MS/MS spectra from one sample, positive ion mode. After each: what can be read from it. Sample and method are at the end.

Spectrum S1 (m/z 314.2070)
#1 130.0862[100] C6H12NO2+
#2 86.0969[26] C5H12N+
#3 157.1333[21] C8H17N2O+
#4 185.1283[4]
Interpretation: Likely formula C15H27N3O4 ([M+H]+, ion C15H28N3O4+). (p = 0.99). RT = 3.7 min

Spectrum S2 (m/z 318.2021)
#1 146.1174[100] C7H16NO2+
#2 145.0971[99] C6H13N2O2+
#3 86.0969[72] C5H12N+
#4 173.0920[45] C7H13N2O3+
#5 101.0713[21] C4H9N2O+
#6 120.0809[17]
#7 217.1545[14] C10H21N2O3+
#8 84.0813[13] C5H10N+
#9 84.0449[13] C4H6NO+
#10 129.1023[9]
#11 100.0761[7] C5H10NO+
#12 136.0757[5] C8H10NO+
#13 127.0867[5] C6H11N2O+
#14 110.0715[5] C5H8N3+
#15 157.1335[5] C8H17N2O+
#16 318.2051[5] C14H28N3O5+ (precursor)
#17 102.0553[4] C4H8NO2+
#18 116.0708[4]
Interpretation: Likely formula C14H27N3O5 ([M+H]+, ion C14H28N3O5+). (p = 0.99). RT = 3.4 min

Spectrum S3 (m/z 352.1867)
#1 221.1283[100] C12H17N2O2+
#2 120.0809[56]
#3 129.1023[53]
#4 196.0967[49] C10H14NO3+
#5 136.0757[43] C8H10NO+
#6 86.0969[36] C5H12N+
#7 179.0701[36] C10H11O3+
#8 159.1127[26] C7H15N2O2+
#9 84.0813[18] C5H10N+
#10 101.0713[17] C4H9N2O+
#11 84.0449[15] C4H6NO+
#12 249.1231[13] C13H17N2O3+
#13 137.0597[12] C8H9O2+
#14 176.1067[10] C11H14NO+
#15 102.0553[9] C4H8NO2+
#16 116.0708[9] C5H10NO2+
#17 177.1023[8] C10H13N2O+
#18 104.0709[7] C4H10NO2+
Interpretation: Likely formula C17H25N3O5 ([M+H]+, ion C17H26N3O5+). (p = 0.98). RT = 3.4 min

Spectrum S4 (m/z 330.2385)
#1 86.0969[100] C5H12N+
#2 199.1803[41] C11H23N2O+
#3 171.1491[12] C9H19N2O+
#4 227.1752[12] C12H23N2O2+
#5 84.0813[10] C5H10N+
#6 129.1023[8]
#7 217.1545[6] C10H21N2O3+
#8 84.0450[6] C4H6NO+
#9 132.1019[6] C6H14NO2+
#10 116.0708[5] C5H10NO2+
#11 130.0863[5] C6H12NO2+
#12 199.1442[5] C10H19N2O2+
#13 104.0709[5] C4H10NO2+
#14 144.1019[4] C7H14NO2+
#15 102.0553[4] C4H8NO2+
#16 120.0809[4]
#17 110.0715[3]
#18 161.1284[3]
Interpretation: Likely formula C16H31N3O4 ([M+H]+, ion C16H32N3O4+). (p = 0.96). RT = 3.8 min

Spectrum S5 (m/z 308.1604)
#1 120.0809[100]
#2 180.1017[74] C10H14NO2+
#3 101.0713[26] C4H9N2O+
#4 86.0969[20] C5H12N+
#5 129.0658[7] C5H9N2O2+
#6 84.0813[6] C5H10N+
#7 129.1022[5]
#8 163.0751[4]
#9 144.1018[3]
#10 84.0449[3]
#11 121.0648[3]
#12 173.1284[3]
Interpretation: Likely formula C15H21N3O4 ([M+H]+, ion C15H22N3O4+). (p = 0.97). RT = 3.6 min

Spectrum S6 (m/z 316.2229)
#1 143.1178[100] C7H15N2O+
#2 146.1173[92] C7H16NO2+
#3 86.0969[87] C5H12N+
#4 157.1333[38] C8H17N2O+
#5 171.1125[33] C8H15N2O2+
#6 132.1018[20] C6H14NO2+
#7 217.1544[11] C10H21N2O3+ (loss of C5H9NO)
#8 185.1283[10] C9H17N2O2+
#9 245.1856[4]
Interpretation: Likely formula C15H29N3O4 ([M+H]+, ion C15H30N3O4+). (p = 0.98). RT = 4.0 min

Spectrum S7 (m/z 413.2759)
#1 86.0969[100] C5H12N+
#2 183.1492[66] C10H19N2O+
#3 211.1440[54] C11H19N2O2+
#4 169.1335[38] C9H17N2O+
#5 130.0863[32] C6H12NO2+
#6 197.1284[32] C10H17N2O2+
#7 300.1916[24] C14H26N3O4+
#8 129.1023[20]
#9 84.0813[20] C5H10N+
#10 84.0450[19] C4H6NO+
#11 120.0810[17]
#12 110.0716[16] C5H8N3+
#13 116.0709[16] C5H10NO2+
#14 413.2765[16] C20H37N4O5+ (precursor)
#15 201.1234[15] C9H17N2O3+
#16 203.1390[14] C9H19N2O3+
#17 136.0758[12] C8H10NO+
#18 169.0972[12] C8H13N2O2+
Interpretation: Likely formula C20H36N4O5 ([M+H]+, ion C20H37N4O5+). (p = 0.96). RT = 3.9 min

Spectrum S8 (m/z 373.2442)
#1 86.0969[100] C5H12N+
#2 146.1174[31] C7H16NO2+
#3 143.1178[27] C7H15N2O+
#4 228.1340[20] C10H18N3O3+
#5 182.1287[19] C9H16N3O+
#6 183.1126[19] C9H15N2O2+
#7 129.1022[16]
#8 84.0449[16] C4H6NO+
#9 84.0813[15] C5H10N+
#10 117.1024[14] C5H13N2O+
#11 203.1388[14] C9H19N2O3+
#12 117.0548[13] C5H9O3+
#13 200.1391[11] C9H18N3O2+
#14 211.1075[11] C10H15N2O3+
#15 171.1125[10] C8H15N2O2+
#16 132.1019[10] C6H14NO2+
#17 157.1334[10] C8H17N2O+
#18 116.0708[9] C5H10NO2+
Interpretation: Likely formula C17H32N4O5 ([M+H]+, ion C17H33N4O5+). (p = 0.92). RT = 4.0 min

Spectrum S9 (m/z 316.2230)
#1 86.0969[100] C5H12N+
#2 199.1804[35] C11H23N2O+
#3 84.0813[11] C5H10N+
#4 185.1648[10] C10H21N2O+
#5 129.1023[10]
#6 227.1753[8] C12H23N2O2+ (loss of C3H7NO2)
#7 84.0450[7] C4H6NO+
#8 203.1389[7] C9H19N2O3+
#9 116.0708[6] C5H10NO2+
#10 102.0553[5] C4H8NO2+
#11 120.0809[4]
#12 110.0716[3]
#13 213.1596[3]
Interpretation: Likely formula C15H29N3O4 ([M+H]+, ion C15H30N3O4+). (p = 0.95). RT = 3.3 min.
Possible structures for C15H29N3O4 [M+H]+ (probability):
13% Leu-Leu-Ala, CC(C)CC(N)C(=O)NC(CC(C)C)C(=O)NC(C)C(=O)O
6% Leu-Ile-Ala, CCC(C)C(NC(=O)C(N)CC(C)C)C(=O)NC(C)C(=O)O
5% Ile-Leu-Ala, CCC(C)C(N)C(=O)NC(CC(C)C)C(=O)NC(C)C(=O)O
4% Ile-Ile-Ala, CCC(C)C(N)C(=O)NC(C(=O)NC(C)C(=O)O)C(C)CC
72% something else

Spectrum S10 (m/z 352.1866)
#1 180.1017[100] C10H14NO2+
#2 120.0809[82]
#3 145.0970[63] C6H13N2O2+
#4 173.0920[20] C7H13N2O3+
#5 86.0969[16] C5H12N+
#6 101.0713[15] C4H9N2O+
#7 84.0449[10] C4H6NO+
#8 84.0813[7] C5H10N+
#9 251.1386[7] C13H19N2O3+
#10 129.1023[5]
#11 116.0708[4] C5H10NO2+
#12 163.0752[4]
#13 110.0715[4]
#14 102.0553[3]
#15 100.0761[3]
Interpretation: Likely formula C17H25N3O5 ([M+H]+, ion C17H26N3O5+). (p = 0.99). RT = 3.8 min.
Possible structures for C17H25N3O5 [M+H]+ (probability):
16% COC(=O)C(Cc1ccccc1)NC(=O)C(C)NC(=O)C(N)C(C)O (in silico)
84% something else

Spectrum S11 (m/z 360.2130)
#1 86.0969[100] C5H12N+
#2 211.1440[36] C11H19N2O2+
#3 176.0917[33] C7H14NO4+
#4 229.1546[31] C11H21N2O3+
#5 116.0708[28] C5H10NO2+
#6 144.0655[23] C6H10NO3+
#7 199.1804[22] C11H23N2O+
#8 84.0449[21] C4H6NO+
#9 261.1266[19]
#10 157.1335[18] C8H17N2O+
#11 215.1389[17] C10H19N2O3+
#12 201.1234[16] C9H17N2O3+
#13 197.1284[15] C10H17N2O2+
#14 134.0812[13] C5H12NO3+
#15 239.1388[13] C12H19N2O3+
#16 98.0604[11] C5H8NO+
#17 84.0813[11] C5H10N+
#18 169.1334[10] C9H17N2O+
Interpretation: Likely formula C16H29N3O6 ([M+H]+, ion C16H30N3O6+). (p = 0.94). RT = 3.5 min

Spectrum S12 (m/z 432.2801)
#1 89.0602[100] C4H9O2+
#2 133.0860[70] C6H13O3+
#3 86.0970[26]
#4 177.1122[17] C8H17O4+
#5 415.2539[14] C18H39O10+ (loss of NH3)
#6 84.0814[11]
#7 129.1024[10]
#8 84.0450[9]
#9 116.0709[9]
#10 120.0809[8]
#11 110.0716[7]
#12 87.0446[6] C4H7O2+
#13 102.0554[5]
#14 201.1233[4]
#15 144.0656[4]
#16 176.0920[4]
#17 136.0758[3]
#18 87.1003[3]
Interpretation: The ion is C18H42NO10+. Class: Organooxygen compounds. (p = 1.00). RT = 3.8 min

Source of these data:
Study organism: Lingulodinium
Mass spectrometer: Q Exactive
Material: seawater dissolved organic matter (PPL extracted)
Method: positive mode
Setting: coastal pier, red tide bloom
Data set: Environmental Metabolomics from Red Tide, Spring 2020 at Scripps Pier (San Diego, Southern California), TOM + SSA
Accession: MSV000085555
